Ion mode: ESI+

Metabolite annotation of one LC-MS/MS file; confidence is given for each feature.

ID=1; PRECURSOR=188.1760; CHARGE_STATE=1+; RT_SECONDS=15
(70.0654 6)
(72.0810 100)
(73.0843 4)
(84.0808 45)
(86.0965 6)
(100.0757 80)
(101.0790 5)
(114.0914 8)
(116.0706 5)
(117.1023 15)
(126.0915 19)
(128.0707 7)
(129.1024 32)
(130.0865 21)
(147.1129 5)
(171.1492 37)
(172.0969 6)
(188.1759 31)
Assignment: [M+H]+, C9H21N3O, CC(=O)NCCCNCCCCN, N1-Acetylspermidine [level 2].
Peaks:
70.0654: C4H8N+
72.0810: C4H10N+
84.0808: C5H10N+
86.0965: C5H12N+
100.0757: C5H10NO+ (C4H12N2 lost)
114.0914: C6H12NO+ (C3H10N2 lost)
117.1023: C5H13N2O+ (C4H9N lost)
129.1024: C6H13N2O+ (C3H9N lost)
171.1492: C9H19N2O+ (NH3 lost)
188.1759: C9H22N3O+ precursor

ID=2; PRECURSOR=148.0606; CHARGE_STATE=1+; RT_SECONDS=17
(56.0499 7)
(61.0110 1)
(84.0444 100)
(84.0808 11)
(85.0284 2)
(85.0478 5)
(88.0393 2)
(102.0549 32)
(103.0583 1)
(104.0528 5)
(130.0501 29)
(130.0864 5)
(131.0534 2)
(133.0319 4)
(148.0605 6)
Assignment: Neutral formula C5H9NO4 ([M+H]+); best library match glutamic acid, SMILES C(CC(=O)O)C(N)C(=O)O.
Peaks:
56.0499: C3H6N+ (C2H4O4 lost)
84.0444: C4H6NO+ (CH2O2 + H2O lost)
85.0284: C4H5O2+ (CH5NO2 lost)
102.0549: C4H8NO2+ (CH2O2 lost)
130.0501: C5H8NO3+ (H2O lost)
148.0605: C5H10NO4+ precursor

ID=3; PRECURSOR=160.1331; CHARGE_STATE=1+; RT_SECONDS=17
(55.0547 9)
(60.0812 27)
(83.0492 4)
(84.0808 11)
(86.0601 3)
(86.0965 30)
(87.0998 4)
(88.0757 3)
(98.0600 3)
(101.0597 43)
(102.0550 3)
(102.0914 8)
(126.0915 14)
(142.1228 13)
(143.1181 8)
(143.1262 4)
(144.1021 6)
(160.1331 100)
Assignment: The ion is C8H18NO2+. (p = 1.00).
Peaks:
55.0547: C4H7+
60.0812: C3H10N+
83.0492: C5H7O+ (C3H11NO lost)
84.0808: C5H10N+ (C3H8O2 lost)
86.0601: C4H8NO+ (C4H10O lost)
86.0965: C5H12N+ (C3H6O2 lost)
88.0757: C4H10NO+ (C4H8O lost)
98.0600: C5H8NO+ (C3H10O lost)
101.0597: C5H9O2+ (C3H9N lost)
102.0550: C4H8NO2+ (C4H10 lost)
102.0914: C5H12NO+ (C3H6O lost)
126.0915: C7H12NO+ (CH6O lost)
142.1228: C8H16NO+ (H2O lost)
144.1021: C7H14NO2+ (CH4 lost)
160.1331: C8H18NO2+ precursor

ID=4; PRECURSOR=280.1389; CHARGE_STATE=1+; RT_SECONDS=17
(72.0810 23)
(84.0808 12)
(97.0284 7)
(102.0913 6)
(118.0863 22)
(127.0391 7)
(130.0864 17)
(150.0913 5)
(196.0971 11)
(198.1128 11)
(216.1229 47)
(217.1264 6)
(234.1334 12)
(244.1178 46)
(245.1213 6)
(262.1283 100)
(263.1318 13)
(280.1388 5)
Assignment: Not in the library, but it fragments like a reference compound (CC(C)(C)C(N)C(=O)OCC(=O)C(O)C(O)C(O)CO) offset by -14.0157 = -CH2. That gives C11H21NO7 ([M+H]+). The formula is firmer than the structure.
Peaks:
72.0810: C4H10N+
84.0808: C5H10N+
97.0284: C5H5O2+
102.0913: C5H12NO+
118.0863: C5H12NO2+
130.0864: C6H12NO2+
150.0913: C9H12NO+
196.0971: C10H14NO3+ (CH8O4 lost)
198.1128: C10H16NO3+ (CH6O4 lost)
216.1229: C10H18NO4+ (CH2O2 + H2O lost)
234.1334: C10H20NO5+ (CH2O2 lost)
244.1178: C11H18NO5+ (2 H2O lost)
262.1283: C11H20NO6+ (H2O lost)
280.1388: C11H22NO7+ precursor

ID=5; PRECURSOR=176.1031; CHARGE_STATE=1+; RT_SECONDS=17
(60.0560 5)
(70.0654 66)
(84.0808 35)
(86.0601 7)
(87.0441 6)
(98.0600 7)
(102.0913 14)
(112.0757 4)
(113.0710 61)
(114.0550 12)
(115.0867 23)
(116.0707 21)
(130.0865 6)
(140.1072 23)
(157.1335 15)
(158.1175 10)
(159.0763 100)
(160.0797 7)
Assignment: C6H13N3O3, [M+H]+: Citrulline or an isomer (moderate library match). NC(=O)NCCCC(N)C(=O)O.
Peaks:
70.0654: C4H8N+
86.0601: C4H8NO+ (C2H6N2O2 lost)
113.0710: C5H9N2O+ (CH5NO2 lost)
114.0550: C5H8NO2+ (CH6N2O lost)
115.0867: C5H11N2O+ (CH3NO2 lost)
116.0707: C5H10NO2+ (CH4N2O lost)
159.0763: C6H11N2O3+ (NH3 lost)

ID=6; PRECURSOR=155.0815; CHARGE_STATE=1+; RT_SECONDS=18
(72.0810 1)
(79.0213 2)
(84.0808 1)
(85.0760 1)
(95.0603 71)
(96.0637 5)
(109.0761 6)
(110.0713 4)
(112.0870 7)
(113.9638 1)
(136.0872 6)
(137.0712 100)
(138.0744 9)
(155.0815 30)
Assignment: The ion is C7H11N2O2+. (p = 1.00).
Peaks:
95.0603: C5H7N2+ (C2H4O2 lost)
109.0761: C6H9N2+ (CH2O2 lost)
137.0712: C7H9N2O+ (H2O lost)
155.0815: C7H11N2O2+ precursor

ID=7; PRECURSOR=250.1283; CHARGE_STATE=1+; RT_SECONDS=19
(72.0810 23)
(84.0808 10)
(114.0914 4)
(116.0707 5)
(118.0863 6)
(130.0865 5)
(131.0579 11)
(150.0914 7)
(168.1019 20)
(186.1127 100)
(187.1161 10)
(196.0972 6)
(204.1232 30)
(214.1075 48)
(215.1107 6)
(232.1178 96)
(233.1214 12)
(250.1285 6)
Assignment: Ion C10H20NO6+, likely [M+H]+ of C10H19NO6; structure open. Class: Carboxylic acids and derivatives. (p = 0.99).
Peaks:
72.0810: C4H10N+
84.0808: C5H10N+
116.0707: C5H10NO2+
118.0863: C5H12NO2+
130.0865: C6H12NO2+
150.0914: C9H12NO+
168.1019: C9H14NO2+ (CH6O4 lost)
186.1127: C9H16NO3+ (CH2O2 + H2O lost)
196.0972: C10H14NO3+ (3 H2O lost)
204.1232: C9H18NO4+ (CH2O2 lost)
214.1075: C10H16NO4+ (2 H2O lost)
232.1178: C10H18NO5+ (H2O lost)
250.1285: C10H20NO6+ precursor
Ranked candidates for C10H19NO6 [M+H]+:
CC(C)C(NCC1(O)OCC(O)C1O)C(=O)O (in silico) 0.14
CC(C)C(NCC(=O)C(O)C(O)CO)C(=O)O 0.13
O=C(O)CCCCNCC1(O)OCC(O)C1O 0.04
none of these 0.69

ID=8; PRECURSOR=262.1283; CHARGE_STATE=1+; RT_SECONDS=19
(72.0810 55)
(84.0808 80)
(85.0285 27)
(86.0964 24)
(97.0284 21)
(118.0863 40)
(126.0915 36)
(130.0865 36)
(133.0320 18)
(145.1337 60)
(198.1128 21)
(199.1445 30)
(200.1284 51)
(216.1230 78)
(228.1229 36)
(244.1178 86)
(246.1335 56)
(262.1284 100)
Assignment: The ion is C11H20NO6+. Class: Carboxylic acids and derivatives. (p = 0.98).
Peaks:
72.0810: C4H10N+
84.0808: C5H10N+
85.0285: C4H5O2+
86.0964: C5H12N+
97.0284: C5H5O2+
118.0863: C5H12NO2+
126.0915: C7H12NO+
130.0865: C6H12NO2+
198.1128: C10H16NO3+ (CH2O2 + H2O lost)
200.1284: C10H18NO3+ (CH2O3 lost)
216.1230: C10H18NO4+ (CH2O2 lost)
244.1178: C11H18NO5+ (H2O lost)
262.1284: C11H20NO6+ precursor

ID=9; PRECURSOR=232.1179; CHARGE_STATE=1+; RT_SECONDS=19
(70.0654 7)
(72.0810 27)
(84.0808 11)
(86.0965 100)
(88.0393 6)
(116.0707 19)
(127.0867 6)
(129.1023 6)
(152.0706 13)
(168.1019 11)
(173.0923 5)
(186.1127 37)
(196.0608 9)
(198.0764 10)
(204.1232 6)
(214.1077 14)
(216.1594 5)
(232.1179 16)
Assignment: The ion is C10H18NO5+. Class: Carboxylic acids and derivatives. (p = 1.00).
Peaks:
70.0654: C4H8N+
72.0810: C4H10N+
84.0808: C5H10N+
86.0965: C5H12N+
88.0393: C3H6NO2+
116.0707: C5H10NO2+
152.0706: C8H10NO2+ (C2H8O3 lost)
168.1019: C9H14NO2+ (CH2O2 + H2O lost)
186.1127: C9H16NO3+ (CH2O2 lost)
198.0764: C9H12NO4+ (CH6O lost)
204.1232: C9H18NO4+ (CO lost)
214.1077: C10H16NO4+ (H2O lost)
232.1179: C10H18NO5+ precursor

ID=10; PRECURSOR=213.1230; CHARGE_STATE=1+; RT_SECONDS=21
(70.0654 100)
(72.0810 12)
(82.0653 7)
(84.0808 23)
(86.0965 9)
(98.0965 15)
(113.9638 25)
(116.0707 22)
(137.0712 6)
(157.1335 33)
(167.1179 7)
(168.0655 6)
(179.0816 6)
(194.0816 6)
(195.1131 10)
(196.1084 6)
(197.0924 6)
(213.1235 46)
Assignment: Ion C10H17N2O3+, likely [M+H]+ of C10H16N2O3; structure open. (p = 0.98).
Peaks:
70.0654: C4H8N+
72.0810: C4H10N+
82.0653: C5H8N+
84.0808: C5H10N+
86.0965: C5H12N+
98.0965: C6H12N+
116.0707: C5H10NO2+ (C5H7NO lost)
137.0712: C7H9N2O+ (C3H8O2 lost)
157.1335: C8H17N2O+ (C2O2 lost)
167.1179: C9H15N2O+ (CH2O2 lost)
168.0655: C8H10NO3+ (C2H7N lost)
179.0816: C9H11N2O2+ (CH6O lost)
195.1131: C10H15N2O2+ (H2O lost)
197.0924: C9H13N2O3+ (CH4 lost)
213.1235: C10H17N2O3+ precursor
Ranked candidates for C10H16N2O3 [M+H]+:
Pro-Pro, O=C(O)C1CCCN1C(=O)C1CCCN1 0.44
2-cyclopropyl-2-(pyrrolidine-2-carbonylamino)acetic acid, O=C(NC(C(=O)O)C1CC1)C1CCCN1 0.03
none of these 0.53

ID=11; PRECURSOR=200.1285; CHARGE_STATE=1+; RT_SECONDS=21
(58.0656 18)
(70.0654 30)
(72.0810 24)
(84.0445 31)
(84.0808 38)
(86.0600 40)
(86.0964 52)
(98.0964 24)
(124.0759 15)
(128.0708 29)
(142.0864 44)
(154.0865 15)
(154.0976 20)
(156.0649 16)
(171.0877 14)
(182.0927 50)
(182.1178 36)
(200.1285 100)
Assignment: The ion is C10H18NO3+. (p = 0.98).
Peaks:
58.0656: C3H8N+
70.0654: C4H8N+
72.0810: C4H10N+
84.0445: C4H6NO+
84.0808: C5H10N+
86.0600: C4H8NO+
86.0964: C5H12N+
98.0964: C6H12N+
124.0759: C7H10NO+ (C3H8O2 lost)
128.0708: C6H10NO2+ (C4H8O lost)
142.0864: C7H12NO2+ (C3H6O lost)
154.0865: C8H12NO2+ (C2H6O lost)
156.0649: C7H10NO3+ (C3H8 lost)
182.1178: C10H16NO2+ (H2O lost)
200.1285: C10H18NO3+ precursor

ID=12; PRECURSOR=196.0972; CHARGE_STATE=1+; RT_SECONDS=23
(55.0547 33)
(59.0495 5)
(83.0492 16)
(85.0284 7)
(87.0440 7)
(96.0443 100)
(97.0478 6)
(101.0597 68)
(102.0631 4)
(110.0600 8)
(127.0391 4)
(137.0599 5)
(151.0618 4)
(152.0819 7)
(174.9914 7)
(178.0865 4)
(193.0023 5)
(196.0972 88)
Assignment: The ion is C10H14NO3+. (p = 0.99).
Peaks:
55.0547: C4H7+
59.0495: C3H7O+
83.0492: C5H7O+
85.0284: C4H5O2+
87.0440: C4H7O2+
96.0443: C5H6NO+
101.0597: C5H9O2+ (C5H5NO lost)
110.0600: C6H8NO+ (C4H6O2 lost)
127.0391: C6H7O3+ (C4H7N lost)
137.0599: C8H9O2+ (C2H5NO lost)
178.0865: C10H12NO2+ (H2O lost)
196.0972: C10H14NO3+ precursor
Ranked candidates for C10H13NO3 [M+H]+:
5-(4-oxo-1-pyridinyl)pentanoic acid, O=C(O)CCCCn1ccc(=O)cc1 0.14
O=C([O-])CCCC[n+]1cccc(O)c1 (in silico) 0.03
none of these 0.83

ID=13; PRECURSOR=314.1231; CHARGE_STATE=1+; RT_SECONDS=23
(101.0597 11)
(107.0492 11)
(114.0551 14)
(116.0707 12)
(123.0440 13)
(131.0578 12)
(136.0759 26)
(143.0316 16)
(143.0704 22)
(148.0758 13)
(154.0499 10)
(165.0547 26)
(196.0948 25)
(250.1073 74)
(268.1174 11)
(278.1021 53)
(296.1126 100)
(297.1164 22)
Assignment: Ion C14H20NO7+, likely [M+H]+ of C14H19NO7; structure open. (p = 0.96).
Peaks:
101.0597: C5H9O2+
107.0492: C7H7O+
114.0551: C5H8NO2+
116.0707: C5H10NO2+
123.0440: C7H7O2+
136.0759: C8H10NO+
143.0704: C7H11O3+
148.0758: C9H10NO+
154.0499: C7H8NO3+
165.0547: C9H9O3+
250.1073: C13H16NO4+ (CH2O2 + H2O lost)
268.1174: C13H18NO5+ (CH2O2 lost)
278.1021: C14H16NO5+ (2 H2O lost)
296.1126: C14H18NO6+ (H2O lost)
Ranked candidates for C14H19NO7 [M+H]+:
O=C(O)C(Cc1ccc(O)cc1)NCC1(O)OCC(O)C1O (in silico) 0.13
O=C(O)C(Cc1ccc(O)cc1)NCC(=O)C(O)C(O)CO (in silico) 0.06
none of these 0.81

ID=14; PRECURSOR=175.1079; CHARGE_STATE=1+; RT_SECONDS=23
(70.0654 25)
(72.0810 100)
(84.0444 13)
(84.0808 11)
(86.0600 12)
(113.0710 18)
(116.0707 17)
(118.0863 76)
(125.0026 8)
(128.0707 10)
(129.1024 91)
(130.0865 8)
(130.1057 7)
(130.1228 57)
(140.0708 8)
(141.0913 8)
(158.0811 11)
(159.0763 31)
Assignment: [M+H]+ of C7H14N2O3. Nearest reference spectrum Gly-Val, CC(C)C(NC(=O)CN)C(=O)O; the fit is partial, so an isomer is as likely.
Peaks:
70.0654: C4H8N+
72.0810: C4H10N+
84.0444: C4H6NO+ (C3H9NO2 lost)
84.0808: C5H10N+ (C2H5NO3 lost)
113.0710: C5H9N2O+ (C2H6O2 lost)
116.0707: C5H10NO2+ (C2H5NO lost)
118.0863: C5H12NO2+ (C2H3NO lost)
128.0707: C6H10NO2+ (CH5NO lost)
129.1024: C6H13N2O+ (CH2O2 lost)
130.0865: C6H12NO2+ (CH3NO lost)
159.0763: C6H11N2O3+ (CH4 lost)

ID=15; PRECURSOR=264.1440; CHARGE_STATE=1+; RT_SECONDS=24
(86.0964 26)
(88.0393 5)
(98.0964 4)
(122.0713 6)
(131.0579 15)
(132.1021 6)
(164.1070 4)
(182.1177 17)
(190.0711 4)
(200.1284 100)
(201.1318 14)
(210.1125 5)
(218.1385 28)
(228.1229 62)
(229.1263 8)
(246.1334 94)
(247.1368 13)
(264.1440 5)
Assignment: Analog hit: a known compound | CC(C)CC(NC(C=O)C(O)C(O)C(O)CO)C(=O)O | [M+H]+ | delta -30.0106 | -CH2O. Likely C11H21NO6, observed as [M+H]+. Treat the relationship as a lead only.
Peaks:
86.0964: C5H12N+
88.0393: C3H6NO2+
98.0964: C6H12N+
132.1021: C6H14NO2+
164.1070: C10H14NO+
182.1177: C10H16NO2+ (CH6O4 lost)
190.0711: C7H12NO5+ (C4H10O lost)
200.1284: C10H18NO3+ (CH2O2 + H2O lost)
210.1125: C11H16NO3+ (3 H2O lost)
218.1385: C10H20NO4+ (CH2O2 lost)
228.1229: C11H18NO4+ (2 H2O lost)
246.1334: C11H20NO5+ (H2O lost)
264.1440: C11H22NO6+ precursor

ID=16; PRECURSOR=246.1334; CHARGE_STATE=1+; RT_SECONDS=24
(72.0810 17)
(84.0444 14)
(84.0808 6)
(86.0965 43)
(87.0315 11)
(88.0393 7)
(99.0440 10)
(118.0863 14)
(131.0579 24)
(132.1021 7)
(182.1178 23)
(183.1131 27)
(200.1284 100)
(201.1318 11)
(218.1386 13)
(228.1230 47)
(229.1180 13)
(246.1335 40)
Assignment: The ion is C11H20NO5+. (p = 0.95).
Peaks:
72.0810: C4H10N+
84.0444: C4H6NO+
84.0808: C5H10N+
86.0965: C5H12N+
88.0393: C3H6NO2+
99.0440: C5H7O2+
118.0863: C5H12NO2+
132.1021: C6H14NO2+
182.1178: C10H16NO2+ (CH2O2 + H2O lost)
200.1284: C10H18NO3+ (CH2O2 lost)
218.1386: C10H20NO4+ (CO lost)
228.1230: C11H18NO4+ (H2O lost)
246.1335: C11H20NO5+ precursor

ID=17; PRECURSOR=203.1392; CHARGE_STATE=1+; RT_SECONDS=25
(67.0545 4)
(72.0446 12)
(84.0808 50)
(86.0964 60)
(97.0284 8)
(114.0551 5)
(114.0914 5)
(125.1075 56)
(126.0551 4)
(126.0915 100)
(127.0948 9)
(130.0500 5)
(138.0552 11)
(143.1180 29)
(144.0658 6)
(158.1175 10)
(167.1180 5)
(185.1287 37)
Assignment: The ion is C9H19N2O3+. (p = 0.99).
Peaks:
72.0446: C3H6NO+
84.0808: C5H10N+
86.0964: C5H12N+
97.0284: C5H5O2+
114.0551: C5H8NO2+ (C4H11NO lost)
114.0914: C6H12NO+ (C3H7NO2 lost)
125.1075: C7H13N2+ (C2H6O3 lost)
126.0551: C6H8NO2+ (C3H11NO lost)
126.0915: C7H12NO+ (C2H7NO2 lost)
130.0500: C5H8NO3+ (C4H11N lost)
143.1180: C7H15N2O+ (C2H4O2 lost)
144.0658: C6H10NO3+ (C3H9N lost)
158.1175: C8H16NO2+ (CH3NO lost)
167.1180: C9H15N2O+ (2 H2O lost)
185.1287: C9H17N2O2+ (H2O lost)

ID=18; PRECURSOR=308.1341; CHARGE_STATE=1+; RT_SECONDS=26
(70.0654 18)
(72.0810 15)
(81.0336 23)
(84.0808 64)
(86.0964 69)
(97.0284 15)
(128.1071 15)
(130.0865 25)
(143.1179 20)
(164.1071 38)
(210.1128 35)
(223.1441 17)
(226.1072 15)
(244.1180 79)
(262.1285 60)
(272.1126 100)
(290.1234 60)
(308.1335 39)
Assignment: Ion C12H22NO8+, likely [M+H]+ of C12H21NO8; structure open. (p = 0.95).
Peaks:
70.0654: C4H8N+
72.0810: C4H10N+
81.0336: C5H5O+
84.0808: C5H10N+
86.0964: C5H12N+
97.0284: C5H5O2+
128.1071: C7H14NO+
130.0865: C6H12NO2+
164.1071: C10H14NO+
210.1128: C11H16NO3+ (CH6O5 lost)
226.1072: C11H16NO4+ (CH6O4 lost)
244.1180: C11H18NO5+ (CH2O2 + H2O lost)
262.1285: C11H20NO6+ (CH2O2 lost)
272.1126: C12H18NO6+ (2 H2O lost)
290.1234: C12H20NO7+ (H2O lost)
308.1335: C12H22NO8+ precursor

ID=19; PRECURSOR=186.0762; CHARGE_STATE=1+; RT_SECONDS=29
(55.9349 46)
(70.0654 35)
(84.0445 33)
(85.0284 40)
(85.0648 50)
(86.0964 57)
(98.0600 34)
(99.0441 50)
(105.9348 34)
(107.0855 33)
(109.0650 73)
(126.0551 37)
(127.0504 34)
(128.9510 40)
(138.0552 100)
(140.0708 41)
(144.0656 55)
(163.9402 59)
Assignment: The ion is C8H12NO4+. (p = 0.97).
Peaks:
70.0654: C4H8N+
84.0445: C4H6NO+
85.0284: C4H5O2+
85.0648: C5H9O+
86.0964: C5H12N+ (C3O4 lost)
98.0600: C5H8NO+ (C3H4O3 lost)
99.0441: C5H7O2+ (C3H5NO2 lost)
109.0650: C7H9O+ (CH3NO3 lost)
126.0551: C6H8NO2+ (C2H4O2 lost)
138.0552: C7H8NO2+ (CH4O2 lost)
140.0708: C7H10NO2+ (CH2O2 lost)
144.0656: C6H10NO3+ (C2H2O lost)

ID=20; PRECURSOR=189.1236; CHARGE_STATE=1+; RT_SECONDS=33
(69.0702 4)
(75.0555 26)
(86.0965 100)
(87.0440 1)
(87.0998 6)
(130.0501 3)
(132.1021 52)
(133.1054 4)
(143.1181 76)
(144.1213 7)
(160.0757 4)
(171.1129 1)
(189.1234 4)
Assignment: The ion is C8H17N2O3+. (p = 1.00).
Peaks:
69.0702: C5H9+
75.0555: C2H7N2O+
86.0965: C5H12N+
132.1021: C6H14NO2+ (C2H3NO lost)
143.1181: C7H15N2O+ (CH2O2 lost)
189.1234: C8H17N2O3+ precursor

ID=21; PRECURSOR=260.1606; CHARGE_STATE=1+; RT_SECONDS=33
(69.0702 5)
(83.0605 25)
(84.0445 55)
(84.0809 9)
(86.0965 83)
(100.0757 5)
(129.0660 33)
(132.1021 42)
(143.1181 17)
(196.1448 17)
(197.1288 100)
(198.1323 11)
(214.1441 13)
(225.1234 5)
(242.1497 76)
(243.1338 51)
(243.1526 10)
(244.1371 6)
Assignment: Ion C11H22N3O4+, likely [M+H]+ of C11H21N3O4; structure open. (p = 0.99).
Peaks:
69.0702: C5H9+
83.0605: C4H7N2+
84.0445: C4H6NO+
84.0809: C5H10N+
86.0965: C5H12N+
100.0757: C5H10NO+
129.0660: C5H9N2O2+
132.1021: C6H14NO2+
143.1181: C7H15N2O+
196.1448: C10H18N3O+ (CH2O2 + H2O lost)
197.1288: C10H17N2O2+ (CH5NO2 lost)
225.1234: C11H17N2O3+ (H2O + NH3 lost)
242.1497: C11H20N3O3+ (H2O lost)
243.1338: C11H19N2O4+ (NH3 lost)
Ranked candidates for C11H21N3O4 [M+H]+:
Gln-Ile, CCC(C)C(NC(=O)C(N)CCC(N)=O)C(=O)O 0.10
Gln-Leu, CC(C)CC(NC(=O)C(N)CCC(N)=O)C(=O)O 0.06
none of these 0.84

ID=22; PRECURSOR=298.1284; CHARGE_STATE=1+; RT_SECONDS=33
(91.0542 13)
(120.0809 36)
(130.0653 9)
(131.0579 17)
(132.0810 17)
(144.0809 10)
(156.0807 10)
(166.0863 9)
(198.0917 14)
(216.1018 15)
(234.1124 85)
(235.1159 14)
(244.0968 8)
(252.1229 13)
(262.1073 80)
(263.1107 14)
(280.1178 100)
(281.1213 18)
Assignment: Level 3: related to the [M+H]+ ion of a known compound, O=CC(NC(Cc1ccccc1)C(=O)O)C(O)C(O)C(O)CO, with -CH2O (-30.0106 Da). Likely C14H19NO6, observed as [M+H]+. The link is tentative.
Peaks:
91.0542: C7H7+
120.0809: C8H10N+
130.0653: C9H8N+
132.0810: C9H10N+
144.0809: C10H10N+
156.0807: C11H10N+
166.0863: C9H12NO2+
198.0917: C13H12NO+
216.1018: C13H14NO2+ (CH6O4 lost)
234.1124: C13H16NO3+ (CH2O2 + H2O lost)
244.0968: C14H14NO3+ (3 H2O lost)
252.1229: C13H18NO4+ (CH2O2 lost)
262.1073: C14H16NO4+ (2 H2O lost)
280.1178: C14H18NO5+ (H2O lost)

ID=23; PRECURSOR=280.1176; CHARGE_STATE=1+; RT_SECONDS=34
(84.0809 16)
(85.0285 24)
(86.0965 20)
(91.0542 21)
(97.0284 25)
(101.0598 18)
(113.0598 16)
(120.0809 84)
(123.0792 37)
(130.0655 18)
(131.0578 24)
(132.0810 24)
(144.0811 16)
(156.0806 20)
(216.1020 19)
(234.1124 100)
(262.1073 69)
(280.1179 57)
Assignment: The ion is C14H18NO5+. (p = 0.99).
Peaks:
84.0809: C5H10N+
85.0285: C4H5O2+
86.0965: C5H12N+
91.0542: C7H7+
97.0284: C5H5O2+
101.0598: C5H9O2+
113.0598: C6H9O2+
120.0809: C8H10N+
130.0655: C9H8N+
132.0810: C9H10N+
144.0811: C10H10N+
156.0806: C11H10N+
216.1020: C13H14NO2+ (CH2O2 + H2O lost)
234.1124: C13H16NO3+ (CH2O2 lost)
262.1073: C14H16NO4+ (H2O lost)
280.1179: C14H18NO5+ precursor

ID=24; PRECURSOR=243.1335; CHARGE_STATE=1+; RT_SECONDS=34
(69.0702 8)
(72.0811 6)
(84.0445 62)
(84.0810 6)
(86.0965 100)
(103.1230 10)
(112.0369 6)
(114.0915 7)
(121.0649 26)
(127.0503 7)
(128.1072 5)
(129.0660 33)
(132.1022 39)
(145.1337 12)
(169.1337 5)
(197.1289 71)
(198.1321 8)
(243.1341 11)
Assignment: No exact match. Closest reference: Pyroglutamylvaline, CC(C)C(NC(=O)C1CCC(=O)N1)C(=O)O ([M+H]+ 229.1183), shifted by +14.0157 (+CH2). So [M+H]+ of C11H18N2O4. Treat the relationship as a lead only. Co-elutes with 21, which gives this ion as a fragment: possibly formed in the source.
Peaks:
69.0702: C5H9+
72.0811: C4H10N+
84.0445: C4H6NO+
84.0810: C5H10N+
86.0965: C5H12N+
114.0915: C6H12NO+
129.0660: C5H9N2O2+
132.1022: C6H14NO2+
169.1337: C9H17N2O+ (C2H2O3 lost)
197.1289: C10H17N2O2+ (CH2O2 lost)
243.1341: C11H19N2O4+ precursor

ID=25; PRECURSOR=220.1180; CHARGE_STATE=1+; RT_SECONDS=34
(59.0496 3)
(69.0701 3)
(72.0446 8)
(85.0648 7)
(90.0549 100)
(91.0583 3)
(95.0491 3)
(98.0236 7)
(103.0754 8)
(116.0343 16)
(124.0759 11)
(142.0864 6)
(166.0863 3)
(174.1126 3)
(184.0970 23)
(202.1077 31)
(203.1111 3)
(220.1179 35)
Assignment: [M+H]+ of pantothenic acid (C9H17NO5); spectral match. CC(C)(CO)C(O)C(=O)NCCC(=O)O.
Peaks:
59.0496: C3H7O+
69.0701: C5H9+
72.0446: C3H6NO+
85.0648: C5H9O+
90.0549: C3H8NO2+
95.0491: C6H7O+
98.0236: C4H4NO2+
103.0754: C5H11O2+
116.0343: C4H6NO3+
124.0759: C7H10NO+ (C2H8O4 lost)
142.0864: C7H12NO2+ (C2H6O3 lost)
166.0863: C9H12NO2+ (3 H2O lost)
174.1126: C8H16NO3+ (CH2O2 lost)
184.0970: C9H14NO3+ (2 H2O lost)
202.1077: C9H16NO4+ (H2O lost)
220.1179: C9H18NO5+ precursor

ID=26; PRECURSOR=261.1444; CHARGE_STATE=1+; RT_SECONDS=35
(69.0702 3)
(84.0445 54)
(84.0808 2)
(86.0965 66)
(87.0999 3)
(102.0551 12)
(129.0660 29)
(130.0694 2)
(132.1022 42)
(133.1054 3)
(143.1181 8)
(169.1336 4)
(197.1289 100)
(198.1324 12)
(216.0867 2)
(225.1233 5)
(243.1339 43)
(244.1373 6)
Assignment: Ion C11H21N2O5+, likely [M+H]+ of C11H20N2O5; structure open. Class: Carboxylic acids and derivatives. (p = 0.98).
Peaks:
84.0445: C4H6NO+
86.0965: C5H12N+
102.0551: C4H8NO2+
129.0660: C5H9N2O2+
132.1022: C6H14NO2+
143.1181: C7H15N2O+
197.1289: C10H17N2O2+ (CH2O2 + H2O lost)
225.1233: C11H17N2O3+ (2 H2O lost)
243.1339: C11H19N2O4+ (H2O lost)
Ranked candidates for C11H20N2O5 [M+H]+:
glutamylisoleucine, CCC(C)C(NC(=O)C(N)CCC(=O)O)C(=O)O 0.43
Glu-Leu, CC(C)CC(NC(=O)C(N)CCC(=O)O)C(=O)O 0.03
gamma-Glu-Ile, CCC(C)C(NC(=O)CCC(N)C(=O)O)C(=O)O 0.03
none of these 0.51

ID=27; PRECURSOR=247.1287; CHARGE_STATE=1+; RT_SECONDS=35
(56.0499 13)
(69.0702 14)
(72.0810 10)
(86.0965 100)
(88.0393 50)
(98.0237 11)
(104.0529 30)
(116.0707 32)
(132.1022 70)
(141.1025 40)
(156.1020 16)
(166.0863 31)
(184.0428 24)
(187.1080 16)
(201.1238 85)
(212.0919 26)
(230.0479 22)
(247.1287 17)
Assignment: Neutral formula C10H18N2O5 ([M+H]+); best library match aspartylleucine, SMILES N(C(=O)C(N)CC(=O)O)C(CC(C)C)C(=O)O. A positional isomer or stereoisomer could give the same spectrum.
Peaks:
56.0499: C3H6N+
69.0702: C5H9+
72.0810: C4H10N+
86.0965: C5H12N+
88.0393: C3H6NO2+
98.0237: C4H4NO2+
116.0707: C5H10NO2+
132.1022: C6H14NO2+
141.1025: C7H13N2O+
156.1020: C8H14NO2+ (C2H5NO3 lost)
166.0863: C9H12NO2+ (CH7NO3 lost)
187.1080: C8H15N2O3+ (C2H4O2 lost)
201.1238: C9H17N2O3+ (CH2O2 lost)
212.0919: C10H14NO4+ (H2O + NH3 lost)
247.1287: C10H19N2O5+ precursor

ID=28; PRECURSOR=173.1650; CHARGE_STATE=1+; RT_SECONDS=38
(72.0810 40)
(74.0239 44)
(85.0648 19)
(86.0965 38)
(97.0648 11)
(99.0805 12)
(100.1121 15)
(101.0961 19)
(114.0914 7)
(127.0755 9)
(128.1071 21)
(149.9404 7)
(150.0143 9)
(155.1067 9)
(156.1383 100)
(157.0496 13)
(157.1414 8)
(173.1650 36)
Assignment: Ion C9H21N2O+, likely [M+H]+ of C9H20N2O; structure open. (p = 0.95).
Peaks:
72.0810: C4H10N+
85.0648: C5H9O+ (C4H12N2 lost)
86.0965: C5H12N+ (C4H9NO lost)
99.0805: C6H11O+ (C3H10N2 lost)
100.1121: C6H14N+ (C3H7NO lost)
101.0961: C6H13O+ (C3H8N2 lost)
114.0914: C6H12NO+ (C3H9N lost)
128.1071: C7H14NO+ (C2H7N lost)
156.1383: C9H18NO+ (NH3 lost)
173.1650: C9H21N2O+ precursor

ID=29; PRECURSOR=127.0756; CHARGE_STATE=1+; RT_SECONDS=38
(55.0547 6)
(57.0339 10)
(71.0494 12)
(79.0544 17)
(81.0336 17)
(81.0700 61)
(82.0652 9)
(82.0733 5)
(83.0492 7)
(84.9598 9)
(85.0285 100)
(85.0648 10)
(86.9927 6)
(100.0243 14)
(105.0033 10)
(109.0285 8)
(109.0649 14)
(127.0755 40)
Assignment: The ion is C7H11O2+. (p = 1.00).
Peaks:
55.0547: C4H7+ (C3H4O2 lost)
57.0339: C3H5O+ (C4H6O lost)
71.0494: C4H7O+ (C3H4O lost)
79.0544: C6H7+ (CH4O2 lost)
81.0336: C5H5O+ (C2H6O lost)
81.0700: C6H9+ (CH2O2 lost)
83.0492: C5H7O+ (C2H4O lost)
85.0285: C4H5O2+ (C3H6 lost)
85.0648: C5H9O+ (C2H2O lost)
109.0649: C7H9O+ (H2O lost)
127.0755: C7H11O2+ precursor
